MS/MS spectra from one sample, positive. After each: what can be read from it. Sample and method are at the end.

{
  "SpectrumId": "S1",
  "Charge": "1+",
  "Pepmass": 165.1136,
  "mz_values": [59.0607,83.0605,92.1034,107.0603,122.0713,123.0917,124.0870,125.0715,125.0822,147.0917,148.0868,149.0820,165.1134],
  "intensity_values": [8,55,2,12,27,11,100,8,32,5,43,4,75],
  "assignment": ["C2H7N2+","C4H7N2+ (loss of C4H6N2)","","C6H7N2+ (loss of C2H6N2)","C6H8N3+ (loss of C2H5N)","C7H11N2+ (loss of CH2N2)","C6H10N3+ (loss of C2H3N)","","C5H9N4+ (loss of C3H4)","","C8H10N3+ (loss of NH3)","","C8H13N4+ (precursor)"]
}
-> Ion formula C8H13N4+; adduct and structure open. Estimated probability 1.00. Retention 678 s.

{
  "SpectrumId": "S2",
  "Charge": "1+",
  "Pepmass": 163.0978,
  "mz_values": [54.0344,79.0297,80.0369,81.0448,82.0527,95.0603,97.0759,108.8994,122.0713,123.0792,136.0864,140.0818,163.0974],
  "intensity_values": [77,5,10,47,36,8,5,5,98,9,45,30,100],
  "assignment": ["C3H4N+","C4H3N2+ (loss of C4H8N2)","C4H4N2+•","C4H5N2+ (loss of C4H6N2)","","C5H7N2+ (loss of C3H4N2)","C5H9N2+ (loss of C3H2N2)","","C6H8N3+ (loss of C2H3N)","","C7H10N3+ (loss of HCN)","","C8H11N4+ (precursor)"]
}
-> Ion formula C8H11N4+; adduct and structure open. Estimated probability 1.00. Retention 693 s.

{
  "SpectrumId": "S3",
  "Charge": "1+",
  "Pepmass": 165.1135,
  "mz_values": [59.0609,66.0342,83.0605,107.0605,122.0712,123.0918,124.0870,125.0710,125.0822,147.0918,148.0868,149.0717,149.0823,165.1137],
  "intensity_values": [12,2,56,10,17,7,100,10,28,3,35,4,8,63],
  "assignment": ["C2H7N2+","","C4H7N2+ (loss of C4H6N2)","C6H7N2+ (loss of C2H6N2)","C6H8N3+ (loss of C2H5N)","C7H11N2+ (loss of CH2N2)","C6H10N3+ (loss of C2H3N)","","C5H9N4+ (loss of C3H4)","","C8H10N3+ (loss of NH3)","","C7H9N4+ (loss of CH4)","C8H13N4+ (precursor)"]
}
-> Ion formula C8H13N4+; adduct and structure open. Estimated probability 1.00. Retention 663 s.

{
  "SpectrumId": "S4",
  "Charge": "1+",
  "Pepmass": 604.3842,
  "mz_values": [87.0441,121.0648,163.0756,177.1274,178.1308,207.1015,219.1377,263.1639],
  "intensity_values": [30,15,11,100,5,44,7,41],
  "assignment": ["C4H7O2+","C8H9O+","C10H11O2+","C12H17O+","","C12H15O3+","C14H19O2+","C16H23O3+"]
}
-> Cc1cc(CCC(=O)OCCOCCOCCOC(=O)CCc2cc(C)c(O)c(C(C)(C)C)c2)cc(C(C)(C)C)c1O or a close isomer (C34H50O8, [M+NH4]+). Likely class: Benzene and substituted derivatives. Estimated probability 0.94. Retention 717 s.
Candidates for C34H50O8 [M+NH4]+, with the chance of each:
- Cc1cc(CCC(=O)OCCOCCOCCOC(=O)CCc2cc(C)c(O)c(C(C)(C)C)c2)cc(C(C)(C)C)c1O 0.43
- not listed 0.57

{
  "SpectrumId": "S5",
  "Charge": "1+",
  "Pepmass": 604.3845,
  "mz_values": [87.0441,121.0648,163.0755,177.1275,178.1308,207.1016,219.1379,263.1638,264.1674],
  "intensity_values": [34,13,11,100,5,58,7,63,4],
  "assignment": ["C4H7O2+","C8H9O+","C10H11O2+","C12H17O+","","C12H15O3+","C14H19O2+","C16H23O3+",""]
}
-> Cc1cc(CCC(=O)OCCOCCOCCOC(=O)CCc2cc(C)c(O)c(C(C)(C)C)c2)cc(C(C)(C)C)c1O or a close isomer (C34H50O8, [M+NH4]+). Likely class: Benzene and substituted derivatives. Estimated probability 0.94. Retention 671 s.
Candidates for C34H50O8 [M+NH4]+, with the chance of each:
- Cc1cc(CCC(=O)OCCOCCOCCOC(=O)CCc2cc(C)c(O)c(C(C)(C)C)c2)cc(C(C)(C)C)c1O 0.43
- not listed 0.57

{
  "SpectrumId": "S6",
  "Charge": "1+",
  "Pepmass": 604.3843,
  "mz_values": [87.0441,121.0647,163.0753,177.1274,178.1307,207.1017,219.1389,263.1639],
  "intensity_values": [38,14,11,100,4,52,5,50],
  "assignment": ["C4H7O2+","C8H9O+","C10H11O2+","C12H17O+","","C12H15O3+","C14H19O2+","C16H23O3+"]
}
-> Cc1cc(CCC(=O)OCCOCCOCCOC(=O)CCc2cc(C)c(O)c(C(C)(C)C)c2)cc(C(C)(C)C)c1O or a close isomer (C34H50O8, [M+NH4]+). Likely class: Benzene and substituted derivatives. Estimated probability 0.94. Retention 702 s.
Candidates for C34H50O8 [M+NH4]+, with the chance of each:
- Cc1cc(CCC(=O)OCCOCCOCCOC(=O)CCc2cc(C)c(O)c(C(C)(C)C)c2)cc(C(C)(C)C)c1O 0.43
- not listed 0.57

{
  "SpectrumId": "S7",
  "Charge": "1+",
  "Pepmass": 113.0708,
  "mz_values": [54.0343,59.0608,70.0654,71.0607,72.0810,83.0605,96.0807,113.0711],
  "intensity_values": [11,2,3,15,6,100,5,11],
  "assignment": ["C3H4N+ (loss of C2H5NO)","","","C3H7N2+ (loss of C2H2O)","","C4H7N2+ (loss of CH2O)","","C5H9N2O+ (precursor)"]
}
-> Ion C5H9N2O+, likely [M+H]+ of C5H8N2O; structure open. Estimated probability 0.93. Retention 695 s.

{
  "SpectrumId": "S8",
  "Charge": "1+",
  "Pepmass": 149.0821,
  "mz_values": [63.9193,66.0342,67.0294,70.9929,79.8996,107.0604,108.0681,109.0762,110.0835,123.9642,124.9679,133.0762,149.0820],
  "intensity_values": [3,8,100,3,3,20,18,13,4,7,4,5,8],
  "assignment": ["","C4H4N+ (loss of C3H5N3)","C3H3N2+ (loss of C4H6N2)","","","C6H7N2+ (loss of CH2N2)","C6H8N2+•","C6H9N2+ (loss of CN2)","","","","","C7H9N4+ (precursor)"]
}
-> Ion formula C7H9N4+; adduct and structure open. Estimated probability 1.00. Retention 703 s.

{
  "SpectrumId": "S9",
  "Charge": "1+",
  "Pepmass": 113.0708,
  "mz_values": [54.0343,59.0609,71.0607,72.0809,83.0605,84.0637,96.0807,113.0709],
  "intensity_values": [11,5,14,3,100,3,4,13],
  "assignment": ["C3H4N+ (loss of C2H5NO)","C2H7N2+ (loss of C3H2O)","C3H7N2+ (loss of C2H2O)","","C4H7N2+ (loss of CH2O)","","","C5H9N2O+ (precursor)"]
}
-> Ion C5H9N2O+, likely [M+H]+ of C5H8N2O; structure open. Estimated probability 0.93. Retention 679 s.

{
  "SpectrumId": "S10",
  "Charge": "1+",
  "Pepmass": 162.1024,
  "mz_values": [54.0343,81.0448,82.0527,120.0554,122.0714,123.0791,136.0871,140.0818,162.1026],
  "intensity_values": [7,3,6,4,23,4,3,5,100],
  "assignment": ["C3H4N+","C4H5N2+ (loss of C5H7N)","","C6H6N3+ (loss of C3H6)","C6H8N3+ (loss of C3H4)","C6H9N3+•","C7H10N3+ (loss of C2H2)","","C9H12N3+ (precursor)"]
}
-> Ion C9H12N3+, likely [M+H]+ of C9H11N3; structure open. Estimated probability 0.70. Retention 661 s.

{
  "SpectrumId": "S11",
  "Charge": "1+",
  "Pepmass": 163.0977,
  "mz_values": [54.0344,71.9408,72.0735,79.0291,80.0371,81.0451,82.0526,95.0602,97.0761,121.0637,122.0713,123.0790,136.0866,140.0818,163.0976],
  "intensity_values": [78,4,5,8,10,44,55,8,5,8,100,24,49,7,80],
  "assignment": ["C3H4N+","","","C4H3N2+ (loss of C4H8N2)","C4H4N2+•","C4H5N2+ (loss of C4H6N2)","","C5H7N2+ (loss of C3H4N2)","C5H9N2+ (loss of C3H2N2)","","C6H8N3+ (loss of C2H3N)","C6H9N3+•","C7H10N3+ (loss of HCN)","","C8H11N4+ (precursor)"]
}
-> Ion formula C8H11N4+; adduct and structure open. Estimated probability 1.00. Retention 709 s.

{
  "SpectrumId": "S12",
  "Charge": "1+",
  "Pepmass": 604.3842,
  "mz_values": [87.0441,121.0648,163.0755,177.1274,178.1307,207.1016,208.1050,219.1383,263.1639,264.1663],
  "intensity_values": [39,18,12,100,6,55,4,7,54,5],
  "assignment": ["C4H7O2+","C8H9O+","C10H11O2+","C12H17O+","","C12H15O3+","","C14H19O2+","C16H23O3+",""]
}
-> Cc1cc(CCC(=O)OCCOCCOCCOC(=O)CCc2cc(C)c(O)c(C(C)(C)C)c2)cc(C(C)(C)C)c1O or a close isomer (C34H50O8, [M+NH4]+). Likely class: Benzene and substituted derivatives. Estimated probability 0.94. Retention 686 s.
Candidates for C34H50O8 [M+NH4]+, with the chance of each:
- Cc1cc(CCC(=O)OCCOCCOCCOC(=O)CCc2cc(C)c(O)c(C(C)(C)C)c2)cc(C(C)(C)C)c1O 0.43
- not listed 0.57

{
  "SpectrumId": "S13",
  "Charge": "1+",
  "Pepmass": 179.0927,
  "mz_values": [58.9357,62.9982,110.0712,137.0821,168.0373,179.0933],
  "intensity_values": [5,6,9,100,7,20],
  "assignment": ["","","C5H8N3+ (loss of C3H3NO)","C6H9N4+ (loss of C2H2O)","","C8H11N4O+ (precursor)"]
}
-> Ion C8H11N4O+, likely [M+H]+ of C8H10N4O; structure open. Estimated probability 0.92. Retention 685 s.
Candidates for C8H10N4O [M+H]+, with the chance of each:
- CC(=O)Nc1c(C#N)c(C)nn1C (in silico) 0.10
- Cc1nc(N)nc2c1CCC(=O)N2 0.05
- not listed 0.85

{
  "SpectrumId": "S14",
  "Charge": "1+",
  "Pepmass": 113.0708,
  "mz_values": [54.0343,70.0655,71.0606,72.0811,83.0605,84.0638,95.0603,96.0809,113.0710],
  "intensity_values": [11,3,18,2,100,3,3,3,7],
  "assignment": ["C3H4N+ (loss of C2H5NO)","","C3H7N2+ (loss of C2H2O)","","C4H7N2+ (loss of CH2O)","","","","C5H9N2O+ (precursor)"]
}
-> Ion C5H9N2O+, likely [M+H]+ of C5H8N2O; structure open. Estimated probability 0.91. Retention 710 s.

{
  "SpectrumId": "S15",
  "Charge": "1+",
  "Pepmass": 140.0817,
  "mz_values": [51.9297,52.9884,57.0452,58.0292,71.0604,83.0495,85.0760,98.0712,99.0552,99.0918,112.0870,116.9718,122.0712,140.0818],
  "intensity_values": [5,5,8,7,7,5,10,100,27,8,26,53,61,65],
  "assignment": ["","","C2H5N2+ (loss of C4H5NO)","C2H4NO+ (loss of C4H6N2)","C3H7N2+ (loss of C3H3NO)","C5H7O+ (loss of CH3N3)","C4H9N2+ (loss of C2HNO)","C4H8N3+ (loss of C2H2O)","C4H7N2O+ (loss of C2H3N)","","C5H10N3+ (loss of CO)","","C6H8N3+ (loss of H2O)","C6H10N3O+ (precursor)"]
}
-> Ion C6H10N3O+, likely [M+H]+ of C6H9N3O; structure open. Likely class: Organonitrogen compounds. Estimated probability 0.94. Retention 717 s.

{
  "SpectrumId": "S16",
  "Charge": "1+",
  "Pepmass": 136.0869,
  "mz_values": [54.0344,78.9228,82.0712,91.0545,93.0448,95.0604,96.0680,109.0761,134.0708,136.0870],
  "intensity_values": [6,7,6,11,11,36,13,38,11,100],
  "assignment": ["C3H4N+ (loss of C4H6N2)","","","","C5H5N2+ (loss of C2H5N)","C5H7N2+ (loss of C2H3N)","","C6H9N2+ (loss of HCN)","","C7H10N3+ (precursor)"]
}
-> Ion formula C7H10N3+; adduct and structure open. Estimated probability 1.00. Retention 685 s.

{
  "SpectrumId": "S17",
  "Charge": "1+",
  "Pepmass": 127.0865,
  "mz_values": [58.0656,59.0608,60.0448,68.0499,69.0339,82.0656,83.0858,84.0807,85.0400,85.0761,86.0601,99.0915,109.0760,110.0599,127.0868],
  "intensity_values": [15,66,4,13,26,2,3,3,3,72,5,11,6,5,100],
  "assignment": ["C3H8N+ (loss of C3H3NO)","C2H7N2+ (loss of C4H4O)","C2H6NO+ (loss of C4H5N)","C4H6N+ (loss of C2H5NO)","C4H5O+ (loss of C2H6N2)","","","C5H10N+ (loss of HNCO)","C3H5N2O+ (loss of C3H6)","C4H9N2+ (loss of C2H2O)","C4H8NO+ (loss of C2H3N)","C5H11N2+ (loss of CO)","C6H9N2+ (loss of H2O)","C6H8NO+ (loss of NH3)","C6H11N2O+ (precursor)"]
}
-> Ion C6H11N2O+, likely [M+H]+ of C6H10N2O; structure open. Estimated probability 0.91. Retention 666 s.
Candidates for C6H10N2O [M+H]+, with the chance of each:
- 2,4-dimethyl-4,5-dihydro-1H-pyrimidin-6-one, CC1=NC(C)CC(=O)N1 0.27
- 2-methyl-1,4,5,6-tetrahydro-1,3-diazepin-7-one, CC1=NCCCC(=O)N1 0.06
- not listed 0.67

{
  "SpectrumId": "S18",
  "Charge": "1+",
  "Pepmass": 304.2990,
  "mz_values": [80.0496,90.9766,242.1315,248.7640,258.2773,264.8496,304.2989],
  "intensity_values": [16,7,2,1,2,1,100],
  "assignment": ["C5H6N+","","","","","","C21H38N+ (precursor)"]
}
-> Ion formula C21H38N+; adduct and structure open. Likely class: Pyridines and derivatives. Estimated probability 0.99. Retention 713 s.

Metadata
Instrument: Q Exactive
Study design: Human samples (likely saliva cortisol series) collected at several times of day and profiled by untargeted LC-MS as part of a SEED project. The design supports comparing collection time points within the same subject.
Sample: run type: blank; method: C18 reversed-phase, positive mode, Q Exactive
Data set: SEED - - part 1 Jan 2018
